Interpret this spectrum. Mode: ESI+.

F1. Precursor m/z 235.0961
strong (>30%): 113.9636 175.0752 [C11H11O2+ loss of C2H4O2] 189.0909 [C12H13O2+ loss of CH2O2] 191.0700 [C11H11O3+ loss of C2H4O] 217.0856 [C13H13O3+ loss of H2O] 235.0961 [precursor]
medium (5-30%): 72.9370 119.0856 [C9H11+ loss of C4H4O4] 131.9742 141.9585 154.9900 159.1164 159.9689 161.0959 [C11H13O+ loss of C2H2O3] 170.9834 174.0673 [C11H10O2+•] 175.1107 179.1065 [C11H15O2+ loss of C2O2] 182.9850 185.0595 [C12H9O2+ loss of CH6O2] 188.9245 193.0492 [C10H9O4+ loss of C3H6] 193.9299 208.0140 211.9406 213.9461 218.0892 225.8860
weak (<5%): 95.0855 [C7H11+ loss of C6H4O4] 129.0696 [C10H9+ loss of C3H6O4] 133.1010 [C10H13+ loss of C3H2O4] 147.1163 [C11H15+ loss of C2O4] 155.9743 189.1273 207.0650 [C11H11O4+ loss of C2H4] 209.8917
Interpretation: Composition C13H15O4+; not identified further. tR 743 s.

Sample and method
Sample origin: Alternaria
MS platform: Q Exactive
Study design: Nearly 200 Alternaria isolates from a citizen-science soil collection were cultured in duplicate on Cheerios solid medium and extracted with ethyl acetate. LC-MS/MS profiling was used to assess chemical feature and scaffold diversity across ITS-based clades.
Extract: ethyl acetate
Material: fungal culture extract
Time: 3 weeks
Method: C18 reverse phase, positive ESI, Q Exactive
Data set: Chemical and Genetic Fungal Diversity
Tags: LCMS, ALTERNARIA
MassIVE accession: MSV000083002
